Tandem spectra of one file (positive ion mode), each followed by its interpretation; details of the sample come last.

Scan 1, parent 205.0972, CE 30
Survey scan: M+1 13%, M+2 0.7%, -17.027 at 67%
strong (>30%): 146.0600 [C9H8NO+ (loss of C2H5NO)] 188.0705 [C11H10NO2+ (loss of NH3)]
medium (5-30%): 100.0756 118.0651 [C8H8N+ (loss of C3H5NO2)] 132.0809 [C9H10N+ (loss of C2H3NO2)] 144.0807 [C10H10N+ (loss of CH3NO2)] 159.0917 [C10H11N2+ (loss of CH2O2)]
weak (<5%): 147.0632 149.0234 159.1205 170.0601 [C11H8NO+ (loss of H2O + NH3)] 189.0736
Assignment: Neutral formula C11H12N2O2 ([M+H]+); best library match Tryptophan, SMILES NC(Cc1c[nH]c2ccccc12)C(=O)O. Ambiguous: O=C(O)CNCc1c[nH]c2ccccc12 fits too. Belongs to Organoheterocyclic compounds / Indoles and derivatives. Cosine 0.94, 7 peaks. Retention time: 2.9 min.

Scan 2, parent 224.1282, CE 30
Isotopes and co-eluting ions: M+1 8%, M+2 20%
strong (>30%): 93.0698 [C7H9+] 165.0546 [C9H9O3+ (loss of C3H9N)] 178.0864 [C10H12NO2+ (loss of C2H6O)] 224.1282 [C12H18NO3+ precursor]
medium (5-30%): 58.0657 [C3H8N+] 60.0813 [C3H10N+] 79.0545 [C6H7+] 91.0542 [C7H7+] 121.0648 [C8H9O+] 132.0807 [C9H10N+ (loss of C3H8O3)] 155.9753 177.9562 200.9723
weak (<5%): 86.0966 [C5H12N+] 119.0490 [C8H7O+] 136.0761 [C8H10NO+ (loss of C4H8O2)] 150.0271 178.9897
Assignment: Composition C12H18NO3+; not identified further. Retention time: 2.9 min.

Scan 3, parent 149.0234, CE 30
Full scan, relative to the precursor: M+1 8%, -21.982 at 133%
strong (>30%): 149.0233 [C8H5O3+ precursor]
medium (5-30%): 93.0697 103.0542 107.0490 107.9504 121.0287 [C7H5O2+ (loss of CO)]
weak (<5%): 65.0391 [C5H5+ (loss of C3O3)]
Assignment: Composition C8H5O3+; not identified further. Retention time: 3.0 min.

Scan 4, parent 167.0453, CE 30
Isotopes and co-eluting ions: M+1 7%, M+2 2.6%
strong (>30%): 121.0841 140.0342 [C6H6NO3+ (loss of HCN)] 167.0451 [C7H7N2O3+ precursor]
medium (5-30%): 112.0395 [C5H6NO2+ (loss of C2HNO)] 120.0810
weak (<5%): 72.0813 94.0288 104.0130 116.9661 143.9674
Assignment: C7H7N2O3+; most likely C7H6N2O3 as [M+H]+. No structure assigned. Class: Pyridines and derivatives. Retention time: 3.0 min.
Candidates for C7H6N2O3 [M+H]+, with the chance of each: 6-carbamoylpyridine-2-carboxylic acid, NC(=O)c1cccc(C(=O)O)n1, p=0.14 | 2-carbamoylpyridine-4-carboxylic acid, NC(=O)c1cc(C(=O)O)ccn1, p=0.05 | other, p=0.81

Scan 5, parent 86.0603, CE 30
strong (>30%): 86.0602 [C4H8NO+ precursor]
medium (5-30%): 69.0340 [C4H5O+ (loss of NH3)] 69.0704
weak (<5%): 55.9601 57.0579 58.0657 [C3H8N+ (loss of CO)] 59.0497 [C3H7O+ (loss of HCN)] 68.0501 [C4H6N+ (loss of H2O)]
Assignment: C4H8NO+; most likely C4H7NO as [M+H]+. No structure assigned. Retention time: 3.0 min.
Candidates, with the chance of each: 2-Pyrrolidinone, OC1=NCCC1 as [M+H]+, p=0.12 | gamma-Aminobutyric acid, NCCCC(=O)O as [M+H-H2O]+, p=0.04 | other, p=0.84

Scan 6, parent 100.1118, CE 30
strong (>30%): 56.0501 [C3H6N+ (loss of C3H8)]
medium (5-30%): 55.0549 [C4H7+ (loss of C2H7N)] 72.0813 [C4H10N+ (loss of C2H4)] 82.0654
weak (<5%): 57.0705 [C4H9+ (loss of C2H5N)]
Assignment: C6H14N+; most likely C6H13N as [M+H]+. No structure assigned. Retention time: 3.0 min.
Candidates for C6H13N [M+H]+, with the chance of each: Cyclohexylamine, NC1CCCCC1, p=0.21 | 4-Methylpiperidine, CC1CCNCC1, p=0.08 | Hexamethyleneimine, C1CCCNCC1, p=0.03 | other, p=0.68

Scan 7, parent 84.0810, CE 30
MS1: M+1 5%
strong (>30%): 56.0501 [C3H6N+ (loss of C2H4)] 84.0810 [C5H10N+ precursor]
weak (<5%): 55.0549 [C4H7+ (loss of CH3N)] 57.0341 66.9674 67.0548 [C5H7+ (loss of NH3)] 70.0453
Assignment: Composition C5H10N+; not identified further. Retention time: 3.0 min.
Candidates, with the chance of each: Prolinol, OCC1CCCN1 as [M+H-H2O]+, p=0.21 | piperidin-3-ol, OC1CCCNC1 as [M+H-H2O]+, p=0.10 | Tetrahydropyridine, C1=CNCCC1 as [M+H]+, p=0.05 | other, p=0.64

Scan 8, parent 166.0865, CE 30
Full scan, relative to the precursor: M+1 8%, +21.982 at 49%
strong (>30%): 120.0807 [C8H10N+ (loss of CH2O2)]
medium (5-30%): 140.0342
weak (<5%): 103.0542 121.0840 131.0493 142.9672 166.0862 [C9H12NO2+ precursor]
Assignment: Composition C9H12NO2+; not identified further. Retention time: 3.0 min.

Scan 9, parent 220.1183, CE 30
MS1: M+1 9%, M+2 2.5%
strong (>30%): 90.0550 [C3H8NO2+] 220.1182 [C9H18NO5+ precursor]
medium (5-30%): 72.0449 [C3H6NO+] 85.0649 [C5H9O+] 98.0236 [C4H4NO2+] 103.0754 [C5H11O2+ (*C(O)C(C)(C)CO)] 116.0343 [C4H6NO3+ (*C(=O)NCCC(=O)O)] 124.0757 [C7H10NO+ (loss of C2H8O4)] 142.0862 [C7H12NO2+ (loss of C2H6O3)] 175.0866 184.0969 [C9H14NO3+ (loss of 2 H2O)] 202.1073 [C9H16NO4+ (loss of H2O)]
weak (<5%): 67.0547 [C5H7+] 69.0704 [C5H9+] 87.0807 [C5H11O+] 95.0490 [C6H7O+] 166.0864 [C9H12NO2+ (loss of 3 H2O)] 174.1127 [C8H16NO3+ (loss of CH2O2)]
Assignment: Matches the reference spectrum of pantothenic acid. Formula C9H17NO5, ion [M+H]+, structure CC(C)(CO)C(O)C(=O)NCCC(=O)O. Belongs to Organooxygen compounds. Retention time: 3.1 min.

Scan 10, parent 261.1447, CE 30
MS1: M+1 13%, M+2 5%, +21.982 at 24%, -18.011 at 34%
strong (>30%): 84.0446 [C4H6NO+] 86.0966 [C5H12N+] 102.0550 [C4H8NO2+] 132.1018 [C6H14NO2+] 197.1282 [C10H17N2O2+ (loss of CH2O2 + H2O)] 243.1327
medium (5-30%): 69.0705 [C5H9+] 70.0657 74.0606 118.0859 129.0658 [C5H9N2O2+]
Assignment: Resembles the [M+H]+ spectrum of 2-(3-carboxypropanoylamino)-3-methylpentanoic acid (CCC(C)C(N=C(O)CCC(=O)O)C(=O)O, m/z 232.1179); the precursor differs by +CH3N. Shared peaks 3, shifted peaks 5. Likely C11H20N2O5, observed as [M+H]+. The formula is firmer than the structure. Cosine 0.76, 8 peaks. Retention time: 3.1 min.

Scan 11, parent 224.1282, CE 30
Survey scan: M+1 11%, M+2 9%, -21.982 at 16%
strong (>30%): 165.0545 [C9H9O3+ (loss of C3H9N)] 224.1283 [C12H18NO3+ precursor]
medium (5-30%): 58.0657 [C3H8N+] 60.0812 [C3H10N+] 79.0545 [C6H7+] 93.0698 [C7H9+] 121.0648 [C8H9O+] 155.9746 177.9564 178.0865 [C10H12NO2+ (loss of C2H6O)] 200.9728
weak (<5%): 84.0807 [C5H10N+] 91.0544 [C7H7+] 120.0807 [C8H10N+] 132.9584 136.0757 [C8H10NO+ (loss of C4H8O2)] 137.9641 156.9831
Assignment: Composition C12H18NO3+; not identified further. Retention time: 3.2 min.

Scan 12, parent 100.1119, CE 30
strong (>30%): 56.0501 [C3H6N+ (loss of C3H8)]
medium (5-30%): 55.0548 [C4H7+ (loss of C2H7N)] 72.0812 [C4H10N+ (loss of C2H4)] 82.0653
weak (<5%): 57.0705 83.0855
Assignment: C6H14N+; most likely C6H13N as [M+H]+. No structure assigned. Retention time: 3.3 min.
Candidates for C6H13N [M+H]+, with the chance of each: Cyclohexylamine, NC1CCCCC1, p=0.21 | 4-Methylpiperidine, CC1CCNCC1, p=0.08 | Hexamethyleneimine, C1CCCNCC1, p=0.03 | other, p=0.68

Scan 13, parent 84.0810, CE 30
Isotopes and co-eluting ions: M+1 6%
strong (>30%): 56.0501 [C3H6N+ (loss of C2H4)] 84.0809 [C5H10N+ precursor]
weak (<5%): 67.0548 [C5H7+ (loss of NH3)] 69.9779
Assignment: Composition C5H10N+; not identified further. Possibly formed in the source. Retention time: 3.3 min.

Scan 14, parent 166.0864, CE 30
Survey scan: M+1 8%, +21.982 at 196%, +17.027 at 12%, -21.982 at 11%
strong (>30%): 120.0807 [C8H10N+ (loss of CH2O2)]
medium (5-30%): 140.0341 142.9667
weak (<5%): 103.0542 107.0494 108.0441 121.0840 131.0490 166.0867 [C9H12NO2+ precursor]
Assignment: Composition C9H12NO2+; not identified further. Retention time: 3.3 min.

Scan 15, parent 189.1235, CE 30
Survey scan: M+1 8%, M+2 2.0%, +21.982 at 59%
strong (>30%): 86.0965 [C5H12N+] 132.1018 [C6H14NO2+ (loss of C2H3NO)] 143.1178 [C7H15N2O+ (loss of CH2O2)]
medium (5-30%): 147.0634 189.1234 [C8H17N2O3+ precursor]
weak (<5%): 75.0557 [C2H7N2O+] 87.0998 118.0655 119.0685 145.0842 146.0607
Assignment: C8H17N2O3+; most likely C8H16N2O3 as [M+H]+. No structure assigned. Class: Carboxylic acids and derivatives. Retention time: 3.3 min.
Candidates for C8H16N2O3 [M+H]+, with the chance of each: Gly-Ile, CCC(C)C(NC(=O)CN)C(=O)O, p=0.15 | Gly-Leu, CC(C)CC(NC(=O)CN)C(=O)O, p=0.12 | other, p=0.73

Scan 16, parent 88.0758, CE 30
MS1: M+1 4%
strong (>30%): 70.0656 [C4H8N+ (loss of H2O)] 88.0758 [C4H10NO+ precursor]
medium (5-30%): 53.0392 [C4H5+ (loss of H2O + NH3)] 61.0289 71.0496 [C4H7O+ (loss of NH3)] 72.0813
weak (<5%): 70.9423 86.0065
Assignment: C4H10NO+; most likely C4H9NO as [M+H]+. No structure assigned. Retention time: 3.4 min.
Candidates for C4H9NO [M+H]+, with the chance of each: 3-iminobutan-2-ol, CC(=N)C(C)O, p=0.13 | 4-iminobutan-2-ol, CC(O)CC=N, p=0.08 | 4-iminobutan-1-ol, N=CCCCO, p=0.05 | other, p=0.74

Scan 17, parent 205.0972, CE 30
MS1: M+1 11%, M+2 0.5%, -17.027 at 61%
strong (>30%): 146.0600 [C9H8NO+ (loss of C2H5NO)] 188.0704 [C11H10NO2+ (loss of NH3)]
medium (5-30%): 118.0650 [C8H8N+ (loss of C3H5NO2)] 144.0807 [C10H10N+ (loss of CH3NO2)] 159.0918 [C10H11N2+ (loss of CH2O2)]
weak (<5%): 132.0806 [C9H10N+ (loss of C2H3NO2)] 147.0634 170.0601 [C11H8NO+ (loss of H2O + NH3)] 189.0735
Assignment: [M+H]+ of Tryptophan (C11H12N2O2); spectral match. NC(Cc1c[nH]c2ccccc12)C(=O)O Could also be O=C(O)CNCc1c[nH]c2ccccc12. Belongs to Indoles and derivatives. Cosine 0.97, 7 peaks. Retention time: 3.4 min.

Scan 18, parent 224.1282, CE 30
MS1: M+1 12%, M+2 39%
strong (>30%): 93.0698 [C7H9+] 165.0546 [C9H9O3+ (loss of C3H9N)] 224.1281 [C12H18NO3+ precursor]
medium (5-30%): 58.0657 [C3H8N+] 60.0813 [C3H10N+] 79.0545 [C6H7+] 121.0647 [C8H9O+] 123.0439 [C7H7O2+] 155.9745 178.0858 [C10H12NO2+ (loss of C2H6O)] 200.9727
weak (<5%): 84.0809 [C5H10N+] 91.0541 [C7H7+] 95.0492 [C6H7O+] 108.0444 [C6H6NO+] 119.0493 [C8H7O+] 136.0756 [C8H10NO+ (loss of C4H8O2)] 177.9564
Assignment: Composition C12H18NO3+; not identified further. Retention time: 3.5 min.

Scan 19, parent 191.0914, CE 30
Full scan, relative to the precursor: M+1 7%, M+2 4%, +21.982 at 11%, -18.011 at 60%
strong (>30%): 59.0497 [C3H7O+] 67.0547 [C5H7+] 87.0442 [C4H7O2+] 109.0649 [C7H9O+ (loss of CH6O4)] 127.0757 [C7H11O2+ (loss of CH2O2 + H2O)] 139.9820 167.9772
medium (5-30%): 77.0600 [C3H9O2+] 81.0700 [C6H9+] 85.0647 [C5H9O+] 89.0598 [C4H9O2+] 103.0753 [C5H11O2+ (loss of C3H4O3)] 116.9660 137.8522 146.0598 148.0759 163.0977 173.0800 [C8H13O4+ (loss of H2O)]
Assignment: Composition C8H15O5+; not identified further. Retention time: 3.5 min.

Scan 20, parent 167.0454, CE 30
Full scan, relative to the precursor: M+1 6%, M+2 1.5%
strong (>30%): 140.0341 [C6H6NO3+ (loss of HCN)] 167.0450 [C7H7N2O3+ precursor]
weak (<5%): 104.0131 112.0392 116.9661 121.0839 141.0373
Assignment: C7H7N2O3+; most likely C7H6N2O3 as [M+H]+. No structure assigned. Class: Pyridines and derivatives. Retention time: 3.5 min.
Candidates for C7H6N2O3 [M+H]+, with the chance of each: 2-carbamoylpyridine-4-carboxylic acid, NC(=O)c1cc(C(=O)O)ccn1, p=0.09 | 6-carbamoylpyridine-2-carboxylic acid, NC(=O)c1cccc(C(=O)O)n1, p=0.06 | other, p=0.85

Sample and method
Instrument: Thermo Scientific Q Exactive Plus
Repository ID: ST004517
